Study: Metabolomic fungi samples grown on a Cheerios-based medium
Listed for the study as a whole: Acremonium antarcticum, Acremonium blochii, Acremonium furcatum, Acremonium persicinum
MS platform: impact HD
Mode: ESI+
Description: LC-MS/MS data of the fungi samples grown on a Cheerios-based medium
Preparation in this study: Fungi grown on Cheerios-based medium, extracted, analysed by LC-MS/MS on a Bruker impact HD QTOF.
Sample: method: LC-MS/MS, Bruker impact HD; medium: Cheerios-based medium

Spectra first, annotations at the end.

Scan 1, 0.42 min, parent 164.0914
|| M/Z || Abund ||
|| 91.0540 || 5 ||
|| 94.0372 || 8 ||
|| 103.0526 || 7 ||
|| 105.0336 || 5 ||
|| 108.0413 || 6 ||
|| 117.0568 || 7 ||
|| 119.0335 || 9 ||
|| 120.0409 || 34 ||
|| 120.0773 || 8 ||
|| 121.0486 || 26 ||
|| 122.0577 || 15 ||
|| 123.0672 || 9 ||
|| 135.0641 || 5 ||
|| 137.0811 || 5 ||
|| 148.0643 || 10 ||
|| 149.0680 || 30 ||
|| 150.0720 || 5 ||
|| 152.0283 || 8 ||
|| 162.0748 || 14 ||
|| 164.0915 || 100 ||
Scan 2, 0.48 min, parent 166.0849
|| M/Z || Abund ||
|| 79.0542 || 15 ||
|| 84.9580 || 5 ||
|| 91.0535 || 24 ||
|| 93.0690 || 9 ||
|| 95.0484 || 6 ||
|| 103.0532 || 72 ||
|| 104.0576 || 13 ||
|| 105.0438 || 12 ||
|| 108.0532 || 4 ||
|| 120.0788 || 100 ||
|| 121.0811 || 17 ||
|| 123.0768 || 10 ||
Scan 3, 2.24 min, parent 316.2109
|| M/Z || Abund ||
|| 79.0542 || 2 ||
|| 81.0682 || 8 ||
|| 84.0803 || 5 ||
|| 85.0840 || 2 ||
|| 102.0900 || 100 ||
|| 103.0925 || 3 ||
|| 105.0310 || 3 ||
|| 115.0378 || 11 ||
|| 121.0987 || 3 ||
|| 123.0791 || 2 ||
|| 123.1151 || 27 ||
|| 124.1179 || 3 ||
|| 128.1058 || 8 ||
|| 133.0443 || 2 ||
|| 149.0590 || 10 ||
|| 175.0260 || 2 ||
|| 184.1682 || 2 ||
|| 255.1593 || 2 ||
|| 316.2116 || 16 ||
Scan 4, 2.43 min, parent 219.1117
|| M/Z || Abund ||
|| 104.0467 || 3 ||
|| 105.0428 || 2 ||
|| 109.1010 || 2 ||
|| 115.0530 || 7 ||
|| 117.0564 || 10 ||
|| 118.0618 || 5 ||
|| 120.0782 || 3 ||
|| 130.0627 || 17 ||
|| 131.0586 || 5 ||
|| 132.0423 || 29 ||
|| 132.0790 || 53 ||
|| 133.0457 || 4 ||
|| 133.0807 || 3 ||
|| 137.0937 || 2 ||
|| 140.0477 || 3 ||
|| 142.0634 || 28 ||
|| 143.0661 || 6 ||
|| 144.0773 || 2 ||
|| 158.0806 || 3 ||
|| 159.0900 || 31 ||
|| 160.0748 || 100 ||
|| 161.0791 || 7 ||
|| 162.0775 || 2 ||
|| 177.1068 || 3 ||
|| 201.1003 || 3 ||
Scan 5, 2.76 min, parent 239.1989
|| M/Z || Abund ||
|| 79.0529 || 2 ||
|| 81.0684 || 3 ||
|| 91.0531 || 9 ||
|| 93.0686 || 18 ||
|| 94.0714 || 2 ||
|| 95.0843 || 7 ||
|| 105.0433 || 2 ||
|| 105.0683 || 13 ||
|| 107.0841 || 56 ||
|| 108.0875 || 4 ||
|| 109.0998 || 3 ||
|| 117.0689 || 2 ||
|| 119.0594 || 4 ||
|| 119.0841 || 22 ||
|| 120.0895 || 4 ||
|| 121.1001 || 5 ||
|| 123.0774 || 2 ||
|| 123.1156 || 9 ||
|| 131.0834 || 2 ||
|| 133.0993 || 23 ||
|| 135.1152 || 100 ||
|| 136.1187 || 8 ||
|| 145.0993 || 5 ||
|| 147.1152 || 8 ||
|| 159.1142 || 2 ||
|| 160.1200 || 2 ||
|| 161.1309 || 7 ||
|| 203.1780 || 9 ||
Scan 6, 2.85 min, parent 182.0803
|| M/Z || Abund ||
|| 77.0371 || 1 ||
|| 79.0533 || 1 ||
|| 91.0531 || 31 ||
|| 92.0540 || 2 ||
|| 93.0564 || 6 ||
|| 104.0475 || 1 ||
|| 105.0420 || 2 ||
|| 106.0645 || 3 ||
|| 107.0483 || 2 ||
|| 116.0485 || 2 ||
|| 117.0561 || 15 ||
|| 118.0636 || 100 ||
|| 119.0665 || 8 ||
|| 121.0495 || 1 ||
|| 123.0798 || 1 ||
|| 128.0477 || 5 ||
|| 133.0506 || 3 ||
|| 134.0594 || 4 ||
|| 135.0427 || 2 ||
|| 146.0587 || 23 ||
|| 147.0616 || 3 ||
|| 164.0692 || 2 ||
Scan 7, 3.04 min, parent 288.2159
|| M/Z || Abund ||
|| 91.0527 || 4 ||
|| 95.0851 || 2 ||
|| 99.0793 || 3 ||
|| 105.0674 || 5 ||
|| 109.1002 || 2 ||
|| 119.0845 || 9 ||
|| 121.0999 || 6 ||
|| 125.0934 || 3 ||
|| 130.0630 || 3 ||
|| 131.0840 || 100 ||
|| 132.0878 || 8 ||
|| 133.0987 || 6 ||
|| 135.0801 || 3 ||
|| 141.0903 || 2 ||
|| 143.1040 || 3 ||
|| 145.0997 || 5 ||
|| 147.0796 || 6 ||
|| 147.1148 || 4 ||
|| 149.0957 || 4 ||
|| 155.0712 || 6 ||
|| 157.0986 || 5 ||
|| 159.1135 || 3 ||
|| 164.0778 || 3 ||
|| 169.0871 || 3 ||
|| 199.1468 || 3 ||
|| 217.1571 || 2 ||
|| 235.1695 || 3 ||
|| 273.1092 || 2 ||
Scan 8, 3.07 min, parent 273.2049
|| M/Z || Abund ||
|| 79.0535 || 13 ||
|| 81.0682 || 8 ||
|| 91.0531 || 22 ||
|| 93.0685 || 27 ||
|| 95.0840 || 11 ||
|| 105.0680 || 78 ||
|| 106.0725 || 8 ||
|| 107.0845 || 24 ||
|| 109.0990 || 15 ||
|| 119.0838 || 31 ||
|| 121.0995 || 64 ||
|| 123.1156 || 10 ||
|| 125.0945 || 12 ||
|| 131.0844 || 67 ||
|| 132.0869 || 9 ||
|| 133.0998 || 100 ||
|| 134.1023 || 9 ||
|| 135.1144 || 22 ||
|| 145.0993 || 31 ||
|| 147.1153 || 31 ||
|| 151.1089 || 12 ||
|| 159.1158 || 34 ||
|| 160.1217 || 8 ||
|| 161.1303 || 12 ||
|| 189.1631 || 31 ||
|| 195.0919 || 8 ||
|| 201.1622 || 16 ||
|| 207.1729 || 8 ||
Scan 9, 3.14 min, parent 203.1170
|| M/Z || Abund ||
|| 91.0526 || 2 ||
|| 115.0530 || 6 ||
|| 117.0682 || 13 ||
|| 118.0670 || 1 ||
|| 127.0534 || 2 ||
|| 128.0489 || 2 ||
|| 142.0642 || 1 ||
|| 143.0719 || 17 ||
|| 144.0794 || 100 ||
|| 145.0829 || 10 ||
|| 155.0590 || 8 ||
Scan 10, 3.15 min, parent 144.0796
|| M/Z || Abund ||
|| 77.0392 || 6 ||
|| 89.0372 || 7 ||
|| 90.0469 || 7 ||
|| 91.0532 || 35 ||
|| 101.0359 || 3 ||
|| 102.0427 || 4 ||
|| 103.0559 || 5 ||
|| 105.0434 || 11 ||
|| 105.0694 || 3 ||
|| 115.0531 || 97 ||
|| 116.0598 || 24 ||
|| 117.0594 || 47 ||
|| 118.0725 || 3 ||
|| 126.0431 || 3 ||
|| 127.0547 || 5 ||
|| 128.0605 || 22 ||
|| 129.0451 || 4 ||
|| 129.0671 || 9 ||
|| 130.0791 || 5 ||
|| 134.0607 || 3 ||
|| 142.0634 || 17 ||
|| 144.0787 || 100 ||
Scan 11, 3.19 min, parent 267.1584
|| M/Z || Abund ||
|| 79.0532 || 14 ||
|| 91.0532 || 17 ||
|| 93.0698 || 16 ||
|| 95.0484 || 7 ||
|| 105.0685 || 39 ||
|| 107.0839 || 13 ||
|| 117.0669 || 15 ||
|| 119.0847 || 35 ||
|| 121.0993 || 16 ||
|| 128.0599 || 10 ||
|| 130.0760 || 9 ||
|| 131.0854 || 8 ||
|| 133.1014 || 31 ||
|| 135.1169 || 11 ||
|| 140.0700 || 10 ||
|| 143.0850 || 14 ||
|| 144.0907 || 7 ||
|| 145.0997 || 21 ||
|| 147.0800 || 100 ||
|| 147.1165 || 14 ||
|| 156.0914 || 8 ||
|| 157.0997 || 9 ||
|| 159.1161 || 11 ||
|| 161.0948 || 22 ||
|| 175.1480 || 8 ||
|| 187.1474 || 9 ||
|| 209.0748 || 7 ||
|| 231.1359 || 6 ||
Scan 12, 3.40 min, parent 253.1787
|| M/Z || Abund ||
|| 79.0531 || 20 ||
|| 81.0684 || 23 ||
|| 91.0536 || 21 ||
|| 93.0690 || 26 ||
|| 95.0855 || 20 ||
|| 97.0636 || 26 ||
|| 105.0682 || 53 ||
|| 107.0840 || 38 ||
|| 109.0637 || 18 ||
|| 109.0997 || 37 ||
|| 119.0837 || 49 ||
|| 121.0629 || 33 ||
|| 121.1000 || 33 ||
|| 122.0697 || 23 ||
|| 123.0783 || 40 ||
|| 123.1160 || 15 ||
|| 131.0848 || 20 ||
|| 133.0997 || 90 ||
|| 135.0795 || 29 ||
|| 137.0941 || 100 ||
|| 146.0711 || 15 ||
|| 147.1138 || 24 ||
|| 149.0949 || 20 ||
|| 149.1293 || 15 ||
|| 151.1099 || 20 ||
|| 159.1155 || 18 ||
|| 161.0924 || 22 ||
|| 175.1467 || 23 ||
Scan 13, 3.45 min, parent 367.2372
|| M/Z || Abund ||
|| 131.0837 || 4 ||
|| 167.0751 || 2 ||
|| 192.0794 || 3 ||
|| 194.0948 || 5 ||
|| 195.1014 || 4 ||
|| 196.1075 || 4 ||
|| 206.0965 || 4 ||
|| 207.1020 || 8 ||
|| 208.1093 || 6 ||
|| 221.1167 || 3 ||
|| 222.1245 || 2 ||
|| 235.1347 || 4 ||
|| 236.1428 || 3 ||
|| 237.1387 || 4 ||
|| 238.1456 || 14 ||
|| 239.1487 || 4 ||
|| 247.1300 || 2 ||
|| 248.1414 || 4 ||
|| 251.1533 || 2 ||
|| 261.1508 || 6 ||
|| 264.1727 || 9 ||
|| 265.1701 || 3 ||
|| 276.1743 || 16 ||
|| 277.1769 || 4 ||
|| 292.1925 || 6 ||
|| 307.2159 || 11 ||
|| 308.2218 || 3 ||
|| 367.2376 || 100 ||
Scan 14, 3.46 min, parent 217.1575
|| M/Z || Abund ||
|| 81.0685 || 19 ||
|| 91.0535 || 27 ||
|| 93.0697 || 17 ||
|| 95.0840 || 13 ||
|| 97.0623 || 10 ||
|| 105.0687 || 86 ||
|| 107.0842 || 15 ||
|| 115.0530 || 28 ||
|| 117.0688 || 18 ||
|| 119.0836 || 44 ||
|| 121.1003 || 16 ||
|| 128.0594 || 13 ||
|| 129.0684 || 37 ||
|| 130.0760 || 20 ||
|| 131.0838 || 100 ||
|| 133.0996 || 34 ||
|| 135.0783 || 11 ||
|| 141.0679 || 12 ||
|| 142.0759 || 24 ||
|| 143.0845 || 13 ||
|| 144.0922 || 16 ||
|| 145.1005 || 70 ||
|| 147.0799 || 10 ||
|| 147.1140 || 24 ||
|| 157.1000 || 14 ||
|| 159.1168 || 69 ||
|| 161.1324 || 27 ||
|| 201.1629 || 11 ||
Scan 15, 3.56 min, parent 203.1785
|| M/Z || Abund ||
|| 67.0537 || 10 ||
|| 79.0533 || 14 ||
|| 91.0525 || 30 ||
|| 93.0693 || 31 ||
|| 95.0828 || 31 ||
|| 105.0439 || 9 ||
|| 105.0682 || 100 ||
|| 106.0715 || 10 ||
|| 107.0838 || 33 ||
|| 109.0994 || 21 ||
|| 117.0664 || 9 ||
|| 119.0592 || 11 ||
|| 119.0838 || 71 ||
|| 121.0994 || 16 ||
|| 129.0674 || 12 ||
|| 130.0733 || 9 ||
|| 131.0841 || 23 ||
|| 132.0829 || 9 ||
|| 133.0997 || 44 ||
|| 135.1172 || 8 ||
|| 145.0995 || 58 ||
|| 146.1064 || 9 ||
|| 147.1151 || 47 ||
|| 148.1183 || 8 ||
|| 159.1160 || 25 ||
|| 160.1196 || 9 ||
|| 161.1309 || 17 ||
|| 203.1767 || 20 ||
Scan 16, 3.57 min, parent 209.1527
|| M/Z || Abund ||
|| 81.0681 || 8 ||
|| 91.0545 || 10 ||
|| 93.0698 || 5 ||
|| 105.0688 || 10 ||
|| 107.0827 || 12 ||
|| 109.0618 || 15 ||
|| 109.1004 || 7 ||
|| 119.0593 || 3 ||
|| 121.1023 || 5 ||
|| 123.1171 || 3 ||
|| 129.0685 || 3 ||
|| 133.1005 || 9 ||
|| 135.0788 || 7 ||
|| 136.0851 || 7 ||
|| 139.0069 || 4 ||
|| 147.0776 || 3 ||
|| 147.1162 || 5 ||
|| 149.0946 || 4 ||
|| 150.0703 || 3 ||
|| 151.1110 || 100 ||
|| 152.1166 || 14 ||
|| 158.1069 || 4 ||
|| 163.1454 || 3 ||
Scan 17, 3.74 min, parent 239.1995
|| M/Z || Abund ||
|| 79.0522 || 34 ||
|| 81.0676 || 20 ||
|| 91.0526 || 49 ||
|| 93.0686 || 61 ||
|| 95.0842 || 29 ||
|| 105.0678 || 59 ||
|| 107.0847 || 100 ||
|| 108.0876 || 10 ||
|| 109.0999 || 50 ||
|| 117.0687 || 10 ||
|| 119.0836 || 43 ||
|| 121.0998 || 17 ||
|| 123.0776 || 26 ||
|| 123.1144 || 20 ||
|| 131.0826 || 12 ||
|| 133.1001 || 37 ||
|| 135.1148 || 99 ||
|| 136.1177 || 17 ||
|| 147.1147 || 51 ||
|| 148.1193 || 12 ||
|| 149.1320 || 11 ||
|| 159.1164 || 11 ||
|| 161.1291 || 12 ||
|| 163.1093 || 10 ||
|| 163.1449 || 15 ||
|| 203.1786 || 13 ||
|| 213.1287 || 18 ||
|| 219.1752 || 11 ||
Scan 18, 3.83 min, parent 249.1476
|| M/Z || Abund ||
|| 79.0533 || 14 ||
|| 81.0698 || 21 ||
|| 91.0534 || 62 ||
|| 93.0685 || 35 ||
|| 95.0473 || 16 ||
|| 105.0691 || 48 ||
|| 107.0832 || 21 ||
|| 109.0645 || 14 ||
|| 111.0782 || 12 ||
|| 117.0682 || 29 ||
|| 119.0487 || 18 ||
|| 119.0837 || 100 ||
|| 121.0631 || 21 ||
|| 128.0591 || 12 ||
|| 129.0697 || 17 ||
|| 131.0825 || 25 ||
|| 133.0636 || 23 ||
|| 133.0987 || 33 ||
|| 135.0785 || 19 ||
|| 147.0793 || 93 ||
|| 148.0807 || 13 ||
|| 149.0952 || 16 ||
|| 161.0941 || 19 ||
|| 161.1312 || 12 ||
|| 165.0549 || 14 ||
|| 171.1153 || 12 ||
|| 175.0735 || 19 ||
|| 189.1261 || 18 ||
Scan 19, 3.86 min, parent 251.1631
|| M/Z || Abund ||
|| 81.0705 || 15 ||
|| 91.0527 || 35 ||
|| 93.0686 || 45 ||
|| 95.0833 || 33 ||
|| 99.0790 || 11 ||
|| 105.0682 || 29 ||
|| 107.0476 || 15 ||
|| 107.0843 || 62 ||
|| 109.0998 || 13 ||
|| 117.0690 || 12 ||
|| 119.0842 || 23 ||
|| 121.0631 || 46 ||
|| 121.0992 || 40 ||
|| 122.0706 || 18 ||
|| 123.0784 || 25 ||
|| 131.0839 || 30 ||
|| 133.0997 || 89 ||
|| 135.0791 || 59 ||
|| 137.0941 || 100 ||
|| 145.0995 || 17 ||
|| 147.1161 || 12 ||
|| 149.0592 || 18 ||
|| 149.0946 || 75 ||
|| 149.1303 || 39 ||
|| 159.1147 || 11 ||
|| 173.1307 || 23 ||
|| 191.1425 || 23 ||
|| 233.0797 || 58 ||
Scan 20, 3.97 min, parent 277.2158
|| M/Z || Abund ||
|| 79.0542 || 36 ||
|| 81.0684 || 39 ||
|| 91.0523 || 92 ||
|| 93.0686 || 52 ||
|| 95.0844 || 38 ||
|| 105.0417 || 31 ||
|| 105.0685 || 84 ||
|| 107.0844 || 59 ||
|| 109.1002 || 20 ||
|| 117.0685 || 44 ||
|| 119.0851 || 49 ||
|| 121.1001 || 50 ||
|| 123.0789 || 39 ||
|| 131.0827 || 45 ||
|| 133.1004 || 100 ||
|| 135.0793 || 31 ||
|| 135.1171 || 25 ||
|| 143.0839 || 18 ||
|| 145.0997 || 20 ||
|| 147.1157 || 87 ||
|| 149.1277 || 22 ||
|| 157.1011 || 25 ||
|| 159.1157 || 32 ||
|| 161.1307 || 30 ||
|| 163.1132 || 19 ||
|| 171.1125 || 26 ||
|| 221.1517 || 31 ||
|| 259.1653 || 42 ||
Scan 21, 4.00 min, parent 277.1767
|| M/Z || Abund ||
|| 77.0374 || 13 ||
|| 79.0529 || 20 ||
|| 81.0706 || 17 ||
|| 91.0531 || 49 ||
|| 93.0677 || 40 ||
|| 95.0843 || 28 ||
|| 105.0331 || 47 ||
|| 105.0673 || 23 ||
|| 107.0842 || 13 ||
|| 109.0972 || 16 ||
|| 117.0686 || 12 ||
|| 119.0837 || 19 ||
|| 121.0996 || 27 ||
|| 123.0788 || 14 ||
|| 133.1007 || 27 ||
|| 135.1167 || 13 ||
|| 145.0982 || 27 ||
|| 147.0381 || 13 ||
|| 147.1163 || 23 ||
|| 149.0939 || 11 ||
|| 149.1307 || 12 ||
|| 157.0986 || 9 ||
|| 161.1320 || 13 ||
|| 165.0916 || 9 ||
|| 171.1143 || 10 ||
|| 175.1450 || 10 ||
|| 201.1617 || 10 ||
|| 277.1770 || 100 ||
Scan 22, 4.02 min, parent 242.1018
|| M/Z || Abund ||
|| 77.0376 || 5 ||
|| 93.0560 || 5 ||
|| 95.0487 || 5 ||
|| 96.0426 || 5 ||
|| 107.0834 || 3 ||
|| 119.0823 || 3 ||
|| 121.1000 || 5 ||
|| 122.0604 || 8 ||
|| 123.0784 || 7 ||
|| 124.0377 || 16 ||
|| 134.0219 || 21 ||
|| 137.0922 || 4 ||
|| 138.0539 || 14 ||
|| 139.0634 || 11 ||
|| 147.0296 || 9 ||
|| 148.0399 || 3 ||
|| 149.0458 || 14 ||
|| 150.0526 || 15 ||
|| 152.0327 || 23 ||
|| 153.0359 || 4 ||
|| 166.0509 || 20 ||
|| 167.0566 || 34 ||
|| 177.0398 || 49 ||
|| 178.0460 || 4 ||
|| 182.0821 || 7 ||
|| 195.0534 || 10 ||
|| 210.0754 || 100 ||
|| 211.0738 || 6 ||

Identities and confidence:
1 (164.0914): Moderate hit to 6-dimethylaminopurine, CN(C)c1ncnc2nc[nH]c12; C7H9N5 as [M+H]+. The formula is firmer than the structure. Belongs to Imidazopyrimidines.
2 (166.0849): [M+H]+ of Phenylalanine (C9H11NO2); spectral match. NC(Cc1ccccc1)C(=O)O
3 (316.2109): Likely formula C16H29NO5 ([M+H]+, ion C16H30NO5+). Class: Fatty Acyls.
Ranked candidates for C16H29NO5 [M+H]+: COC(=O)CCC(=O)OCCN1C(C)(C)CC(O)CC1(C)C, p=11%; CC1(C)CC(OC(=O)CCCC(=O)O)CC(C)(C)N1CCO (in silico), p=3%; COC(=O)CCC(=O)OC1CC(C)(C)N(CCO)C(C)(C)C1 (in silico), p=3%; none of these, p=83%
4 (219.1117): Likely formula C12H14N2O2 ([M+H]+, ion C12H15N2O2+). Class: Indoles and derivatives.
Ranked candidates for C12H14N2O2 [M+H]+: 1-acetyl-1,2,3,3a,8,8ahexahydropyrrolo[2,3-b]indol-3a-ol, CC(=O)N1CCC2(O)c3ccccc3NC12, p=8%; N-[2-(2-oxo-1,3-dihydroindol-3-yl)ethyl]acetamide, CC(=O)NCCC1C(=O)Nc2ccccc21, p=6%; N-Acetylserotonin, CC(=O)NCCc1c[nH]c2ccc(O)cc12, p=3%; none of these, p=83%
5 (239.1989): The ion is C15H27O2+.
6 (182.0803): Fragments: 118.0636 C8H8N+, 91.0531 C7H7+. Likely formula C9H11NO3 ([M+H]+, ion C9H12NO3+).
Ranked candidates for C9H11NO3 [M+H]+: O=C(O)c1ccccc1NCCO, p=23%; none of these, p=77%
7 (288.2159): Likely formula C15H26O4 ([M+NH4]+, ion C15H30NO4+).
8 (273.2049): Likely formula C15H28O4 ([M+H]+, ion C15H29O4+).
9 (203.1170): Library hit: N-Acetyltryptamine; C12H14N2O; [M+H]+; CC(=O)NCCc1c[nH]c2ccccc12. Belongs to Indoles and derivatives.
10 (144.0796): The ion is C10H10N+. Class: Indoles and derivatives. Possibly formed in the source. Co-elutes with 9, which gives this ion as a fragment: possibly formed in the source.
11 (267.1584): Peaks explained: 161.0948 C11H13O+, 147.0800 C10H11O+, 145.0997 C11H13+, 133.1014 C10H13+, 119.0847 C9H11+, 105.0685 C8H9+. Likely formula C15H22O4 ([M+H]+, ion C15H23O4+). Class: Prenol lipids.
12 (253.1787): Likely formula C15H24O3 ([M+H]+, ion C15H25O3+).
13 (367.2372): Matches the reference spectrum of Fumigaclavine C. Formula C23H30N2O2, ion [M+H]+, structure C=CC(C)(C)c1[nH]c2cccc3c2c1CC1C3C(OC(C)=O)C(C)CN1C.
14 (217.1575): The ion is C15H21O+.
15 (203.1785): The ion is C15H23+.
16 (209.1527): Fragment formulas: 151.1110 C10H15O+, 107.0827 C8H11+, 105.0688 C8H9+, 91.0545 C7H7+. The ion is C13H21O2+.
Ranked candidates: 3,5,5-trimethyl-2-(3-oxobutyl)cyclohex-3-en-1-one, CC(=O)CCC1C(=O)CC(C)(C)C=C1C as [M+H]+, p=6%; 9-Epiblumenol B, CC1=CC(=O)CC(C)(C)C1(O)CCC(C)O as [M+H-H2O]+, p=5%; none of these, p=89%
17 (239.1995): The ion is C15H27O2+.
18 (249.1476): Likely formula C15H20O3 ([M+H]+, ion C15H21O3+).
19 (251.1631): The ion is C15H23O3+.
Ranked candidates: CC1=CC(=O)CC(C)(C)C1(O)CCC(C)CC(=O)O as [M+H-H2O]+, p=9%; CC(=O)OC(C)C=CC1C(C)=CC(=O)CC1(C)C as [M+H]+, p=6%; none of these, p=85%
20 (277.2158): The ion is C18H29O2+. Class: Fatty Acyls.
21 (277.1767): Best ion formula, uncertain: C17H25O3+.
Ranked candidates for C17H24O3 [M+H]+: 13-Keto-8(14)-Podocarpen-18-oic acid, CC1(C(=O)O)CCCC2(C)C3CCC(=O)C=C3CCC12, p=20%; C=C1CCC=C(C)C(=O)C(OC(C)=O)C2C1CC2(C)C, p=11%; none of these, p=69%
22 (242.1018): Likely formula C11H15NO5 ([M+H]+, ion C11H16NO5+). Class: Benzene and substituted derivatives.
Ranked candidates for C11H15NO5 [M+H]+: Methyl 2-amino-3,4,5-trimethoxybenzoate, COC(=O)c1cc(OC)c(OC)c(OC)c1N, p=30%; methyl 6-amino-2,3,4-trimethoxybenzoate, COC(=O)c1c(N)cc(OC)c(OC)c1OC, p=7%; methyl 2-amino-3,4,6-trimethoxybenzoate, COC(=O)c1c(OC)cc(OC)c(OC)c1N, p=4%; none of these, p=59%
